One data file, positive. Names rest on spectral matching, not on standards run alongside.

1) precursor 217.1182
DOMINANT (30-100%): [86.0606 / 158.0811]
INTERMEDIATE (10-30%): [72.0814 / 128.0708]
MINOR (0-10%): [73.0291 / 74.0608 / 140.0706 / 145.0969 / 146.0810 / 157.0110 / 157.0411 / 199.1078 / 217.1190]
Likely formula C9H16N2O4 ([M+H]+, ion C9H17N2O4+). Likely class: Carboxylic acids and derivatives. Estimated probability 0.87. Eluted at 126 s.
Fragment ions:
- 217.1190 precursor
- 158.0811 C7H12NO3+ loss of C2H5NO
- 140.0706 C7H10NO2+ loss of C2H7NO2
- 128.0708 C6H10NO2+ loss of C3H7NO2
- 86.0606 C4H8NO+
- 73.0291 C3H5O2+
- 72.0814 C4H10N+
Possible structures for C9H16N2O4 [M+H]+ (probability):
- 0.16 CC(=O)NCCCC(=O)NC(C)C(=O)O (in silico)
- 0.84 other

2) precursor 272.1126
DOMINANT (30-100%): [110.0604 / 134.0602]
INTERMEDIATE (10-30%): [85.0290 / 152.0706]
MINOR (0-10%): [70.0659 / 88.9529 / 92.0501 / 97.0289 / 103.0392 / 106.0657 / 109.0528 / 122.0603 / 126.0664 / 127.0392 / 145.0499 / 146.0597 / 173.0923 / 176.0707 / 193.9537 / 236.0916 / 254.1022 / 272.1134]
Likely formula C12H17NO6 ([M+H]+, ion C12H18NO6+). Estimated probability 0.98. Eluted at 115 s.
Fragment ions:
- 272.1134 precursor
- 254.1022 C12H16NO5+ loss of H2O
- 236.0916 C12H14NO4+ loss of 2 H2O
- 176.0707 C10H10NO2+ loss of C2H8O4
- 152.0706 C8H10NO2+
- 134.0602 C8H8NO+
- 122.0603 C7H8NO+
- 110.0604 C6H8NO+
- 106.0657 C7H8N+
- 97.0289 C5H5O2+
- 85.0290 C4H5O2+
Possible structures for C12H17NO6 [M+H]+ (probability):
- 0.19 2-(4-hydroxyanilino)-6-(hydroxymethyl)oxane-3,4,5-triol, OCC1OC(Nc2ccc(O)cc2)C(O)C(O)C1O
- 0.08 P-aminophenyl-alpha-galactopyranoside, Nc1ccc(OC2OC(CO)C(O)C(O)C2O)cc1
- 0.73 other

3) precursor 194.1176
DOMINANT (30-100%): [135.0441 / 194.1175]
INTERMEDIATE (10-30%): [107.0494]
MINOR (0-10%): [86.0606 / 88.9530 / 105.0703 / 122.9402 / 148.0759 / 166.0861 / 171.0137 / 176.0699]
The ion is C11H16NO2+. Estimated probability 1.00. Eluted at 120 s.
Fragment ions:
- 194.1175 precursor
- 148.0759 C9H10NO+ loss of C2H6O
- 135.0441 C8H7O2+ loss of C3H9N
- 107.0494 C7H7O+ loss of C4H9NO
- 86.0606 C4H8NO+

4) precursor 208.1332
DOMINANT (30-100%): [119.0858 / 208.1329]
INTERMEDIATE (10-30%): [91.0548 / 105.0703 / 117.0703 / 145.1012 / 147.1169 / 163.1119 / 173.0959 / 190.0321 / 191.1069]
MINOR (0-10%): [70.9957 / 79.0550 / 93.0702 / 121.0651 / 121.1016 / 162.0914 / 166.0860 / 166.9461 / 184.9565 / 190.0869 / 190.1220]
The ion is C12H18NO2+. Estimated probability 0.96. Eluted at 131 s.
Fragment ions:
- 208.1329 precursor
- 191.1069 C12H15O2+ loss of NH3
- 173.0959 C12H13O+ loss of H2O + NH3
- 166.0860 C9H12NO2+ loss of C3H6
- 163.1119 C11H15O+ loss of CH3NO
- 162.0914 C10H12NO+ loss of C2H6O
- 147.1169 C11H15+ loss of CH3NO2
- 145.1012 C11H13+ loss of CH5NO2
- 121.1016 C9H13+ loss of C3H5NO2
- 121.0651 C8H9O+ loss of C4H9NO
- 119.0858 C9H11+ loss of C3H7NO2
- 117.0703 C9H9+ loss of C3H9NO2
- 105.0703 C8H9+
- 93.0702 C7H9+
- 91.0548 C7H7+
- 79.0550 C6H7+

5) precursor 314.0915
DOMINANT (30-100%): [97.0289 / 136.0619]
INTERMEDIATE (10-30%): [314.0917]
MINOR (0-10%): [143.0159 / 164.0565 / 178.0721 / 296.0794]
C11H15N5O4S, seen as [M+H]+. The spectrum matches 5'-Deoxy-5'-(methylsulfinyl)adenosine, n1(C2OC(CS(C)=O)C(O)C2O)cnc2c(N)ncnc21 (MSI level 2). Compound class: Nucleosides, nucleotides, and analogues > 5'-deoxyribonucleosides. Eluted at 137 s.
Fragment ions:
- 314.0917 precursor
- 178.0721 C7H8N5O+
- 164.0565 C6H6N5O+
- 143.0159 C6H7O2S+
- 136.0619 C5H6N5+ protonated adenine
- 97.0289 C5H5O2+

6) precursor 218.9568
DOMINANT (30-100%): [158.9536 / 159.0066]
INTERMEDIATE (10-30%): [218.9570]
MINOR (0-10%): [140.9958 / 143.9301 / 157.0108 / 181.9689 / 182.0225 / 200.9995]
Unknown. Eluted at 100 s.

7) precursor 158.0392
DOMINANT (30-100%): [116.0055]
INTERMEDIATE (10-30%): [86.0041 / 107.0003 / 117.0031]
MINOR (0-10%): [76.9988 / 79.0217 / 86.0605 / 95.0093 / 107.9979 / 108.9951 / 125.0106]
Not annotated. Eluted at 102 s.

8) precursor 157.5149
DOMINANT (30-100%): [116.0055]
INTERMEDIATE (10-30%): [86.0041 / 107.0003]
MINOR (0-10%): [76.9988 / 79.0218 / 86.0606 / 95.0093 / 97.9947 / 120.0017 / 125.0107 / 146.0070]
No annotation. Eluted at 110 s.

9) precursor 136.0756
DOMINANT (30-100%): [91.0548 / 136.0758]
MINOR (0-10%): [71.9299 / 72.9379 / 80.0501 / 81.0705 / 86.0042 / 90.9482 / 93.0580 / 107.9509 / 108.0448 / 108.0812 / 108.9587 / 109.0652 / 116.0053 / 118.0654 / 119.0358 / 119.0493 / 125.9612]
The ion is C8H10NO+. Likely class: Phenols. Estimated probability 1.00. Eluted at 111 s.
Fragment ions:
- 136.0758 precursor
- 119.0493 C8H7O+ loss of NH3
- 118.0654 C8H8N+ loss of H2O
- 108.0812 C7H10N+ loss of CO
- 91.0548 C7H7+ loss of CH3NO

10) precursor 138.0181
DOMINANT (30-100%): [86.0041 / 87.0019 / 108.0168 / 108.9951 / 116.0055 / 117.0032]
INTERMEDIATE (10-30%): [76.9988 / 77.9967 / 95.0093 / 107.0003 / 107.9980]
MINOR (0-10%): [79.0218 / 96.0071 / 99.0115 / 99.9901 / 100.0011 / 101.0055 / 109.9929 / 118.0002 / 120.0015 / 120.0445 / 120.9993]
No annotation. Eluted at 90 s.

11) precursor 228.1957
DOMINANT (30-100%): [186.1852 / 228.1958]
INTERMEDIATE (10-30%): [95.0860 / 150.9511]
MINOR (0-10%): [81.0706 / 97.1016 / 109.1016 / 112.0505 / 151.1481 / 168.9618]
Likely formula C13H25NO2 ([M+H]+, ion C13H26NO2+). Estimated probability 0.95. Eluted at 93 s.
Fragment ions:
- 228.1958 precursor
- 186.1852 C11H24NO+ loss of C2H2O
- 151.1481 C11H19+ loss of C2H7NO2
- 109.1016 C8H13+
- 97.1016 C7H13+
- 95.0860 C7H11+
- 81.0706 C6H9+
Possible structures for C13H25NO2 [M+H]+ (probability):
- 0.14 N-(9-methyl-8-oxodecyl)acetamide, CC(=O)NCCCCCCCC(=O)C(C)C
- 0.13 N-(10-oxoundecyl)acetamide, CC(=O)CCCCCCCCCNC(C)=O
- 0.12 CCCC(O)CC1CCCC(CC(C)=O)N1
- 0.04 N-(8-oxoundecyl)acetamide, CCCC(=O)CCCCCCCNC(C)=O
- 0.57 other

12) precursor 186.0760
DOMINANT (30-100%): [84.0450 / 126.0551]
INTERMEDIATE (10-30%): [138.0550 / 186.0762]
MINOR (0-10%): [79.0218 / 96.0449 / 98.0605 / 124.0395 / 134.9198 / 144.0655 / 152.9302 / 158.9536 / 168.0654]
The ion is C8H12NO4+. Estimated probability 1.00. Eluted at 106 s.
Fragment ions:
- 186.0762 precursor
- 144.0655 C6H10NO3+ loss of C2H2O
- 138.0550 C7H8NO2+ loss of CH4O2
- 126.0551 C6H8NO2+ loss of C2H4O2
- 84.0450 C4H6NO+
Possible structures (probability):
- 0.06 CC(=O)NC1C2OCC(O2)C(O)C1O as [M+H-H2O]+
- 0.05 N-acetylglucosamine, CC(=O)NC1C(O)OC(CO)C(O)C1O as [M+H-2H2O]+
- 0.03 CC(=O)NC1=CC(O)C(CO)OC1O as [M+H-H2O]+
- 0.86 other

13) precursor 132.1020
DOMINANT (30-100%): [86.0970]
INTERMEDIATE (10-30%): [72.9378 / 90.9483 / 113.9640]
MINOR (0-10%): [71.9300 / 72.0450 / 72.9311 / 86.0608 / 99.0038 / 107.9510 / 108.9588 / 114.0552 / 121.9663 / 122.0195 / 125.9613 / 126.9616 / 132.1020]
Likely formula C6H13NO2 ([M+H]+, ion C6H14NO2+). Likely class: Carboxylic acids and derivatives. Estimated probability 0.97. Eluted at 134 s.
Fragment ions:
- 132.1020 precursor
- 86.0970 C5H12N+ loss of CH2O2
Possible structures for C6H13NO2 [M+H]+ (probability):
- 0.33 Leucine, CC(C)CC(N)C(=O)O
- 0.06 Isoleucine, CCC(C)C(N)C(=O)O
- 0.61 other

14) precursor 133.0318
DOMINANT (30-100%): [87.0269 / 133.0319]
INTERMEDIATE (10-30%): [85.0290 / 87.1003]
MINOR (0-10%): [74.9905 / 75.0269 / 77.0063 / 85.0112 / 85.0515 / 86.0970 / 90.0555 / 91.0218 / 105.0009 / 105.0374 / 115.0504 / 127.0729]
Likely formula C5H8O2S ([M+H]+, ion C5H9O2S+). Estimated probability 0.92. Eluted at 102 s.
Fragment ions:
- 133.0319 precursor
- 105.0374 C4H9OS+ loss of CO
- 105.0009 C3H5O2S+ loss of C2H4
- 87.0269 C4H7S+ loss of CH2O2
- 85.0290 C4H5O2+ loss of CH4S
- 85.0112 C4H5S+ loss of CH4O2
- 75.0269 C3H7S+ loss of C2H2O2
Possible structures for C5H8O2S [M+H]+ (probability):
- 0.49 3-methylsulfanyloxolan-2-one, CSC1CCOC1=O
- 0.04 C=CCOC(=O)SC (in silico)
- 0.47 other

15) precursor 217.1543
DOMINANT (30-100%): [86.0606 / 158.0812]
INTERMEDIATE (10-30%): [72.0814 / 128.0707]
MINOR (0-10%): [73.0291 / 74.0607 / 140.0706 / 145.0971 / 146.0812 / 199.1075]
Likely formula C10H20N2O3 ([M+H]+, ion C10H21N2O3+). Likely class: Carboxylic acids and derivatives. Estimated probability 0.97. Eluted at 135 s.
Fragment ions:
- 158.0812 C7H12NO3+ loss of C3H9N
- 140.0706 C7H10NO2+ loss of C3H11NO
- 128.0707 C6H10NO2+ loss of C4H11NO
- 86.0606 C4H8NO+
- 73.0291 C3H5O2+
- 72.0814 C4H10N+

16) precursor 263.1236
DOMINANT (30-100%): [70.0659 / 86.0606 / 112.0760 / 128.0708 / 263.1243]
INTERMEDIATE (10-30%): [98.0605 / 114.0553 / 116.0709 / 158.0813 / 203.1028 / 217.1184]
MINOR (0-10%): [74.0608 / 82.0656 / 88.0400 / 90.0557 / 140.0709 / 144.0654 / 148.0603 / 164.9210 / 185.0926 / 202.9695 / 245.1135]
Likely formula C10H18N2O6 ([M+H]+, ion C10H19N2O6+). Likely class: Carboxylic acids and derivatives. Estimated probability 0.99. Eluted at 114 s.
Fragment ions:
- 263.1243 precursor
- 245.1135 C10H17N2O5+ loss of H2O
- 217.1184 C9H17N2O4+ loss of CH2O2
- 203.1028 C8H15N2O4+ loss of C2H4O2
- 185.0926 C8H13N2O3+ loss of C2H6O3
- 158.0813 C7H12NO3+
- 144.0654 C6H10NO3+
- 128.0708 C6H10NO2+
- 116.0709 C5H10NO2+
- 114.0553 C5H8NO2+
- 112.0760 C6H10NO+
- 98.0605 C5H8NO+
- 88.0400 C3H6NO2+
- 86.0606 C4H8NO+
- 82.0656 C5H8N+
- 74.0608 C3H8NO+
- 70.0659 C4H8N+

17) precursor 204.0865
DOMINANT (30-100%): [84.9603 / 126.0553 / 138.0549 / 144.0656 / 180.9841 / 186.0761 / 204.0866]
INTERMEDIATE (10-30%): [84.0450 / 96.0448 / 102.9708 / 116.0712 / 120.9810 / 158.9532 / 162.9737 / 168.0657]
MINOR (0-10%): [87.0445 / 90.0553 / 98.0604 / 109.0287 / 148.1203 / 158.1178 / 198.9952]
The ion is C8H14NO5+. Estimated probability 1.00. Eluted at 127 s.
Fragment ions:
- 204.0866 precursor
- 186.0761 C8H12NO4+ loss of H2O
- 168.0657 C8H10NO3+ loss of 2 H2O
- 144.0656 C6H10NO3+ loss of C2H4O2
- 138.0549 C7H8NO2+ loss of CH6O3
- 126.0553 C6H8NO2+ loss of C2H6O3
- 116.0712 C5H10NO2+ loss of C3H4O3
- 109.0287 C6H5O2+ loss of C2H9NO3
- 98.0604 C5H8NO+
- 96.0448 C5H6NO+
- 90.0553 C3H8NO2+
- 87.0445 C4H7O2+
- 84.0450 C4H6NO+
Possible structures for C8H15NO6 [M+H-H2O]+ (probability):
- 0.10 N-acetylglucosamine, CC(=O)NC1C(O)OC(CO)C(O)C1O
- 0.09 N-Acetyl-D-Mannosamine, CC(=O)NC(C=O)C(O)C(O)C(O)CO
- 0.05 CC(=O)NC1C(O)C(O)OC(CO)C1O
- 0.76 other

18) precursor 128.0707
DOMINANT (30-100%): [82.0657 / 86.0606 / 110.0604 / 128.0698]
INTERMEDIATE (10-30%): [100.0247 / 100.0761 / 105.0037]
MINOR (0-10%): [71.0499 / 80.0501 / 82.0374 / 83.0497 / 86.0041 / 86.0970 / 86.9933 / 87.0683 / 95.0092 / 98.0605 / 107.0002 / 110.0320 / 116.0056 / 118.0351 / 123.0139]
The ion is C6H10NO2+. Possibly formed in the source. Estimated probability 0.99. Eluted at 127 s.
Fragment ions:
- 128.0698 precursor
- 110.0604 C6H8NO+ loss of H2O
- 100.0761 C5H10NO+ loss of CO
- 86.0606 C4H8NO+ loss of C2H2O
- 82.0657 C5H8N+ loss of CH2O2
- 71.0499 C4H7O+ loss of C2H3NO

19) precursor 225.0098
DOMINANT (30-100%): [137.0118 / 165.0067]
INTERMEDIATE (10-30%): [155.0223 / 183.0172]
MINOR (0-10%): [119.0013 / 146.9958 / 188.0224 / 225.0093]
Ion formula probably C7H10KN2O2S+. Estimated probability 0.85. Eluted at 101 s.
Fragment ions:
- 225.0093 precursor
- 165.0067 C5H6KN2O2+ loss of C2H4S
- 155.0223 C4H8KN2O2+ loss of C3H2S
- 146.9958 C5H4KN2O+ loss of C2H6OS
- 137.0118 C4H6KN2O+ loss of C3H4OS

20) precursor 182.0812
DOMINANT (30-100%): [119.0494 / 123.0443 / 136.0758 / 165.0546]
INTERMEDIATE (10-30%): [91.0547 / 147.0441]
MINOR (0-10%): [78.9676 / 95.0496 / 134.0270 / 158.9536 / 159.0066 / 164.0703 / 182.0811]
Level 2: Tyrosine | C9H11NO3 | [M+H]+ | NC(Cc1ccc(O)cc1)C(=O)O. Class: Organic acids and derivatives > Carboxylic acids and derivatives. Eluted at 129 s.
Fragment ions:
- 182.0811 precursor
- 165.0546 C9H9O3+ loss of NH3
- 147.0441 C9H7O2+ loss of H2O + NH3
- 136.0758 C8H10NO+ loss of CH2O2
- 123.0443 C7H7O2+ loss of C2H5NO
- 119.0494 C8H7O+ loss of CH5NO2
- 95.0496 C6H7O+ loss of C3H5NO2
- 91.0547 C7H7+ loss of C2H5NO3

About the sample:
Acquired on: Q Exactive
Extract: ethyl acetate
Medium: OBA agar
Run type: medium control
Study: Streptomyces scabiei 87.22 MYMm/YMSm/OBA positive and negative ionization mode
